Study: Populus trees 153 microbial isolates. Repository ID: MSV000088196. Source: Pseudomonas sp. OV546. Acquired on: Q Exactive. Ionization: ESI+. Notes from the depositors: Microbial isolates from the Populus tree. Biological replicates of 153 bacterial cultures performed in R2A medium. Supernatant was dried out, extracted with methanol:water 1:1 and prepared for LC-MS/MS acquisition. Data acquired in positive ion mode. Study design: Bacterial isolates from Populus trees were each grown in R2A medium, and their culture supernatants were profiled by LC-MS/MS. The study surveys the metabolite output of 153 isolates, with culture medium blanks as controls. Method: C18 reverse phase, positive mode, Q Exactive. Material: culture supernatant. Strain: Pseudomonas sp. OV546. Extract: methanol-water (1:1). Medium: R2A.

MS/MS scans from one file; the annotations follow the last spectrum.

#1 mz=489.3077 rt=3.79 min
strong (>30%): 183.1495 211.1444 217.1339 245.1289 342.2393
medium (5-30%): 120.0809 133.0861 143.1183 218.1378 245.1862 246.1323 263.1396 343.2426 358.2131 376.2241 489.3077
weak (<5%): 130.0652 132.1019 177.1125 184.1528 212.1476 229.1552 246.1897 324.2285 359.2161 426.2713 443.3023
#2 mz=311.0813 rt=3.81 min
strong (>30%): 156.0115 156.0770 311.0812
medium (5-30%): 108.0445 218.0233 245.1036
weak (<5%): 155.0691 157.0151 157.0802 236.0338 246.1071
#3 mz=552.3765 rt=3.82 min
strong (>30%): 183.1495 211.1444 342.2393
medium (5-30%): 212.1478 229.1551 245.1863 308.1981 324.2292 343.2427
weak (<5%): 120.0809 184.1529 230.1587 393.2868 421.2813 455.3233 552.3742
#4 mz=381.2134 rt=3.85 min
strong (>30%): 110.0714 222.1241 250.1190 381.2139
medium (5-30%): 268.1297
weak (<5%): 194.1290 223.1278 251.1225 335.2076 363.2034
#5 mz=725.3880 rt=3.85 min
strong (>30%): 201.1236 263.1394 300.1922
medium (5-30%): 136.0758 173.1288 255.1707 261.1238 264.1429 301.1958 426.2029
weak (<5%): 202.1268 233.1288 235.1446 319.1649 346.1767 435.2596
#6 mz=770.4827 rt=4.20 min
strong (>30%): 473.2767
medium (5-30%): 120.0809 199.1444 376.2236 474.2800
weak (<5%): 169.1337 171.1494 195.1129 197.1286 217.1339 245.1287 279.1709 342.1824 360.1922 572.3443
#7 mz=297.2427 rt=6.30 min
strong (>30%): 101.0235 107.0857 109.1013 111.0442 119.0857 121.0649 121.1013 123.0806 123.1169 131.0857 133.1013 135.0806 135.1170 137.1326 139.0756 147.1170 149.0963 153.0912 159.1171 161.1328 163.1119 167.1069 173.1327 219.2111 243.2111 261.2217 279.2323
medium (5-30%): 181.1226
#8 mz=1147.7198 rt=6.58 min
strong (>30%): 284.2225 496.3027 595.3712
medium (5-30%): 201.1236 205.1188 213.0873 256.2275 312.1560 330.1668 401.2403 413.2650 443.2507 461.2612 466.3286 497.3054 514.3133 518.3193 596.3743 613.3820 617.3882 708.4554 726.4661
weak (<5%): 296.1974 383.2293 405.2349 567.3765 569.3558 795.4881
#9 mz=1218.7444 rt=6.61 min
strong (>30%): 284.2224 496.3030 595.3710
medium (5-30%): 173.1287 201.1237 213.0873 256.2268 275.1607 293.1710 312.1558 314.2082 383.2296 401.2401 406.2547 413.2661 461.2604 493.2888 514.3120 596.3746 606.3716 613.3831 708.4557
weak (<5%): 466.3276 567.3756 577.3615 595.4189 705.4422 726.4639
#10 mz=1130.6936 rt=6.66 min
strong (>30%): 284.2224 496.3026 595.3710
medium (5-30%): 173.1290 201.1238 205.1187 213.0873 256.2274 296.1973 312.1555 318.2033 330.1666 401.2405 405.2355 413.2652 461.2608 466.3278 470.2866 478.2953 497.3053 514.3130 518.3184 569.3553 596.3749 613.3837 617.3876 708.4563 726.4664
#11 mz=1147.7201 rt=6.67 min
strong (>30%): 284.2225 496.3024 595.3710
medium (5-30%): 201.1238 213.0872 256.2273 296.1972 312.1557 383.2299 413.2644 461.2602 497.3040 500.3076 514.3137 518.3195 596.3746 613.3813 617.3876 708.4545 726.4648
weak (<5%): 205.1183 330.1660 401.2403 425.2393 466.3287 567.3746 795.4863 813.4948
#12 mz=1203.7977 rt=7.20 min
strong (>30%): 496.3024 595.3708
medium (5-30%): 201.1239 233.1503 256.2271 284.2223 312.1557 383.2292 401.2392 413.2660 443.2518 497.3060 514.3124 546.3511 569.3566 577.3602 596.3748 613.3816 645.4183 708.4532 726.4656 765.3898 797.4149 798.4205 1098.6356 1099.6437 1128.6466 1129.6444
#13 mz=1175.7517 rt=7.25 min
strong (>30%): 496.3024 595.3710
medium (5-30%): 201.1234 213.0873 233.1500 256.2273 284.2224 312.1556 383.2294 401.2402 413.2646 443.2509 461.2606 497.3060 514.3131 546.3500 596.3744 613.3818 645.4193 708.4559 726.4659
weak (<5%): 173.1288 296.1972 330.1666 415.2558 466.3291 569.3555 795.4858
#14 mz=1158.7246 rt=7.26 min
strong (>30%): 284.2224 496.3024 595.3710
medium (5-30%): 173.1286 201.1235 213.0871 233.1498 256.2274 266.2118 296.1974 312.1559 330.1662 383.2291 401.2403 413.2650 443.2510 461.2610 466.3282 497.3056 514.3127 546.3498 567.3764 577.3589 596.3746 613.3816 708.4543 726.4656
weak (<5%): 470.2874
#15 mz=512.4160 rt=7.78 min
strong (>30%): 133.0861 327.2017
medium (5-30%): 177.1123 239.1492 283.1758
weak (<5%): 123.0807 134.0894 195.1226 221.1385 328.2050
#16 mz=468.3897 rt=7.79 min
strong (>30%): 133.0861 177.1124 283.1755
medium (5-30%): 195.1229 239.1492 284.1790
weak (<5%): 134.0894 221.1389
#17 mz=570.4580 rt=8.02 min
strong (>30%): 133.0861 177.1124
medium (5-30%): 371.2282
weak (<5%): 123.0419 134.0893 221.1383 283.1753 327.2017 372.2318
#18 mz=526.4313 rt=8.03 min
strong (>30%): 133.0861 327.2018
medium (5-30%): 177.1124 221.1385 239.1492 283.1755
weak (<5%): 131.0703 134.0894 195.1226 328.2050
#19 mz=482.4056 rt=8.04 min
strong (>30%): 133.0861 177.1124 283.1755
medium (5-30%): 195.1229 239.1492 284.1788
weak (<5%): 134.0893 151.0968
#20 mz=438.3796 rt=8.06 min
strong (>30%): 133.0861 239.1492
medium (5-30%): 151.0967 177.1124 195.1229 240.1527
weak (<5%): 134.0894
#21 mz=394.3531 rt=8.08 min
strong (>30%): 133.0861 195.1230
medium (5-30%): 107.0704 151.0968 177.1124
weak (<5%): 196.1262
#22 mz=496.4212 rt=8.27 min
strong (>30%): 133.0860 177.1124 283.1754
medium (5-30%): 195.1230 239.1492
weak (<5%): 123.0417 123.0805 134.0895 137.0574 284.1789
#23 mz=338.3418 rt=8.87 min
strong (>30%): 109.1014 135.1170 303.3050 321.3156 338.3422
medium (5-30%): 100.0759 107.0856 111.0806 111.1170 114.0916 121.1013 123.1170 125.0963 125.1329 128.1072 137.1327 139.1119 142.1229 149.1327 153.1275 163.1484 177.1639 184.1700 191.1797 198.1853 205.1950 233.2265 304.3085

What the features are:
1 (489.3077): Likely formula C26H40N4O5 ([M+H]+, ion C26H41N4O5+). Likely class: Polypeptides.
Fragment ions: 120.0809 C8H10N+ | 143.1183 C7H15N2O+ | 183.1495 C10H19N2O+ | 211.1444 C11H19N2O2+ | 217.1339 C13H17N2O+ | 245.1289 C14H17N2O2+ | 245.1862 C12H25N2O3+ | 263.1396 C14H19N2O3+ | 342.2393 C17H32N3O4+ | 358.2131 C20H28N3O3+ | 376.2241 C20H30N3O4+ | 489.3077 C26H41N4O5+ precursor
2 (311.0813): Neutral formula C12H14N4O4S ([M+H]+); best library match Sulfadimethoxine, SMILES COc1cc(NS(=O)(=O)c2ccc(N)cc2)nc(OC)n1. Belongs to Benzenoids > Benzene and substituted derivatives.
Fragment ions: 108.0445 C6H6NO+ | 156.0115 C6H6NO2S+ (*S(=O)(=O)c1ccc(N)cc1) | 156.0770 C6H10N3O2+ (*Nc1cc(OC)nc(OC)n1) | 218.0233 C6H8N3O4S+ (*S(=O)(=O)Nc1cc(OC)nc(OC)n1) | 245.1036 C12H13N4O2+ loss of H2O2S | 311.0812 C12H15N4O4S+ precursor
3 (552.3765): Likely formula C28H49N5O6 ([M+H]+, ion C28H50N5O6+).
Structure candidates for C28H49N5O6 [M+H]+, most likely first: CCC(C)C(N)C(=O)N1CCCC1C(=O)NC(C(=O)N1CCCC1C(=O)NC(C(=O)O)C(C)CC)C(C)CC (in silico): 0.10 | CC(C)CC(NC(=O)C(CC(C)C)NC(=O)C1CCCN1C(=O)C(CC(C)C)NC(=O)C1CCCN1)C(=O)O: 0.04 | not listed: 0.86
Fragment ions: 183.1495 C10H19N2O+ | 211.1444 C11H19N2O2+ | 229.1551 C11H21N2O3+ | 245.1863 C12H25N2O3+ | 308.1981 C16H26N3O3+ | 324.2292 C17H30N3O3+ | 342.2393 C17H32N3O4+ | 421.2813 C22H37N4O4+ | 455.3233 C23H43N4O5+ loss of C5H7NO | 552.3742 C28H50N5O6+ precursor
4 (381.2134): Likely formula C18H28N4O5 ([M+H]+, ion C18H29N4O5+). Likely class: Carboxylic acids and derivatives.
Fragment ions: 110.0714 C5H8N3+ | 222.1241 C11H16N3O2+ | 250.1190 C12H16N3O3+ | 268.1297 C12H18N3O4+ | 363.2034 C18H27N4O4+ loss of H2O | 381.2139 C18H29N4O5+ precursor
5 (725.3880): Likely formula C37H52N6O9 ([M+H]+, ion C37H53N6O9+). Likely class: Carboxylic acids and derivatives.
Structure candidates for C37H52N6O9 [M+H]+, most likely first: CC(C)CC(NC(=O)C(N)CO)C(=O)NC(C(=O)NC(Cc1ccc(O)cc1)C(=O)N1CCCC1C(=O)NC(Cc1ccccc1)C(=O)O)C(C)C (in silico): 0.10 | not listed: 0.90
Fragment ions: 136.0758 C8H10NO+ | 173.1288 C8H17N2O2+ | 201.1236 C9H17N2O3+ | 233.1288 C13H17N2O2+ | 235.1446 C13H19N2O2+ | 255.1707 C13H23N2O3+ | 261.1238 C14H17N2O3+ | 263.1394 C14H19N2O3+ | 300.1922 C14H26N3O4+ | 426.2029 C23H28N3O5+
6 (770.4827): Likely formula C40H63N7O8 ([M+H]+, ion C40H64N7O8+). Likely class: Polypeptides.
Structure candidates for C40H63N7O8 [M+H]+, most likely first: CC(C)CC(NC(=O)C(Cc1ccccc1)NC(=O)C1CCCN1C(=O)C1CCCN1C(=O)C(NC(=O)C(NC(=O)C(N)C(C)C)C(C)C)C(C)C)C(=O)O (in silico): 0.15 | not listed: 0.85
Fragment ions: 120.0809 C8H10N+ | 197.1286 C10H17N2O2+ | 199.1444 C10H19N2O2+ | 245.1287 C14H17N2O2+ | 342.1824 C19H24N3O3+ | 473.2767 C25H37N4O5+
7 (297.2427): Composition C18H33O3+; not identified further.
Fragment ions: 101.0235 C4H5O3+ | 107.0857 C8H11+ | 109.1013 C8H13+ | 111.0442 C6H7O2+ | 119.0857 C9H11+ | 121.0649 C8H9O+ | 121.1013 C9H13+ | 123.0806 C8H11O+ | 123.1169 C9H15+ | 131.0857 C10H11+ | 133.1013 C10H13+ | 135.0806 C9H11O+ | 135.1170 C10H15+ | 137.1326 C10H17+ | 139.0756 C8H11O2+ | 147.1170 C11H15+ | 149.0963 C10H13O+ | 153.0912 C9H13O2+ | 159.1171 C12H15+ | 161.1328 C12H17+ | 163.1119 C11H15O+ | 167.1069 C10H15O2+ | 181.1226 C11H17O2+ | 219.2111 C16H27+ loss of C2H6O3 | 243.2111 C18H27+ loss of 3 H2O | 261.2217 C18H29O+ loss of 2 H2O | 279.2323 C18H31O2+ loss of H2O
8 (1147.7198): Not annotated.
9 (1218.7444): Not annotated.
10 (1130.6936): No annotation.
11 (1147.7201): No confident match or formula.
12 (1203.7977): Unknown.
13 (1175.7517): No annotation.
14 (1158.7246): Not annotated.
15 (512.4160): Likely formula C26H54O8 ([M+NH4]+, ion C26H58NO8+). Likely class: Organooxygen compounds.
Structure candidates for C26H54O8 [M+NH4]+, most likely first: Dodecylheptaglycol, CCCCCCCCCCCCOCCOCCOCCOCCOCCOCCOCCO: 0.38 | CCCCCCCCCCC(C)OCCOCCOCCOCCOCCOCCOCCO (in silico): 0.04 | CCCCCCCC(CCCC)OCCOCCOCCOCCOCCOCCOCCO: 0.04 | not listed: 0.54
Fragment ions: 133.0861 C6H13O3+ | 177.1123 C8H17O4+ | 221.1385 C10H21O5+ | 239.1492 C10H23O6+ | 283.1758 C12H27O7+ | 327.2017 C14H31O8+
16 (468.3897): Likely formula C24H50O7 ([M+NH4]+, ion C24H54NO7+). Likely class: Organooxygen compounds.
Structure candidates for C24H50O7 [M+NH4]+, most likely first: Hexaethylene glycol monododecyl ether, CCCCCCCCCCCCOCCOCCOCCOCCOCCOCCO: 0.30 | CCCCCCCCCCC(C)OCCOCCOCCOCCOCCOCCO (in silico): 0.07 | CC(C)CC(C)CC(CC(C)C)OCCOCCOCCOCCOCCOCCO: 0.07 | not listed: 0.56
Fragment ions: 195.1229 C8H19O5+ | 239.1492 C10H23O6+ | 283.1755 C12H27O7+
17 (570.4580): Likely formula C29H60O9 ([M+NH4]+, ion C29H64NO9+). Likely class: Organooxygen compounds.
Structure candidates for C29H60O9 [M+NH4]+, most likely first: CCCCCCCCCCCC(C)OCCOCCOCCOCCOCCOCCOCCOCCO: 0.27 | CCCCCCCCCCCCCOCCOCCOCCOCCOCCOCCOCCOCCO: 0.18 | not listed: 0.55
Fragment ions: 133.0861 C6H13O3+ | 177.1124 C8H17O4+ | 371.2282 C16H35O9+
18 (526.4313): Likely formula C27H56O8 ([M+NH4]+, ion C27H60NO8+). Likely class: Organooxygen compounds.
Structure candidates for C27H56O8 [M+NH4]+, most likely first: CCCCCCCCCCCCCOCCOCCOCCOCCOCCOCCOCCO: 0.17 | CCCCCCCCCCCC(C)OCCOCCOCCOCCOCCOCCOCCO (in silico): 0.09 | not listed: 0.74
Fragment ions: 239.1492 C10H23O6+ | 283.1755 C12H27O7+ | 327.2018 C14H31O8+
19 (482.4056): Likely formula C25H52O7 ([M+NH4]+, ion C25H56NO7+). Likely class: Organooxygen compounds.
Structure candidates for C25H52O7 [M+NH4]+, most likely first: CCCCCCCCCCCCCOCCOCCOCCOCCOCCOCCO: 0.24 | CCCCCCCCCCCC(C)OCCOCCOCCOCCOCCOCCO (in silico): 0.08 | not listed: 0.68
Fragment ions: 195.1229 C8H19O5+ | 239.1492 C10H23O6+ | 283.1755 C12H27O7+
20 (438.3796): Likely formula C23H48O6 ([M+NH4]+, ion C23H52NO6+). Likely class: Organooxygen compounds.
Structure candidates for C23H48O6 [M+NH4]+, most likely first: 2-[2-[2-[2-(2-tridecoxyethoxy)ethoxy]ethoxy]ethoxy]ethanol, CCCCCCCCCCCCCOCCOCCOCCOCCOCCO: 0.13 | CCCCCCCCCCCC(C)OCCOCCOCCOCCOCCO (in silico): 0.12 | not listed: 0.75
Fragment ions: 151.0967 C6H15O4+ | 195.1229 C8H19O5+ | 239.1492 C10H23O6+
21 (394.3531): Likely formula C21H44O5 ([M+NH4]+, ion C21H48NO5+). Likely class: Organooxygen compounds.
Structure candidates for C21H44O5 [M+NH4]+, most likely first: 2-[2-[2-(2-tridecoxyethoxy)ethoxy]ethoxy]ethanol, CCCCCCCCCCCCCOCCOCCOCCOCCO: 0.43 | 2-[2-[2-(2-tridecan-7-yloxyethoxy)ethoxy]ethoxy]ethanol, CCCCCCC(CCCCCC)OCCOCCOCCOCCO: 0.03 | CCCCCCCCCCCC(C)OCCOCCOCCOCCO (in silico): 0.03 | not listed: 0.51
Fragment ions: 107.0704 C4H11O3+ | 151.0968 C6H15O4+ | 195.1230 C8H19O5+
22 (496.4212): Likely formula C26H54O7 ([M+NH4]+, ion C26H58NO7+). Likely class: Organooxygen compounds.
Structure candidates for C26H54O7 [M+NH4]+, most likely first: 3,6,9,12,15,18-Hexaoxadotriacontan-1-ol, CCCCCCCCCCCCCCOCCOCCOCCOCCOCCOCCO: 0.43 | CCCCCCCCCCCCC(C)OCCOCCOCCOCCOCCOCCO (in silico): 0.07 | not listed: 0.50
Fragment ions: 195.1230 C8H19O5+ | 239.1492 C10H23O6+ | 283.1754 C12H27O7+
23 (338.3418): Lipid FA 22:1 amide (C22H43NO, [M+H]+), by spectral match. The chain is known only by its carbons and double bonds. Compound class: fatty acid amide.
Fragment ions: 109.1014 C8H13+ | 111.1170 C8H15+ | 114.0916 C6H12NO+ | 121.1013 C9H13+ | 123.1170 C9H15+ | 125.1329 C9H17+ | 128.1072 C7H14NO+ | 135.1170 C10H15+ | 137.1327 C10H17+ | 139.1119 C9H15O+ | 142.1229 C8H16NO+ | 149.1327 C11H17+ | 153.1275 C10H17O+ | 163.1484 C12H19+ | 177.1639 C13H21+ | 184.1700 C11H22NO+ | 198.1853 C12H24NO+ | 303.3050 C22H39+ loss of H2O + NH3 | 321.3156 C22H41O+ loss of NH3 | 338.3422 C22H44NO+ precursor
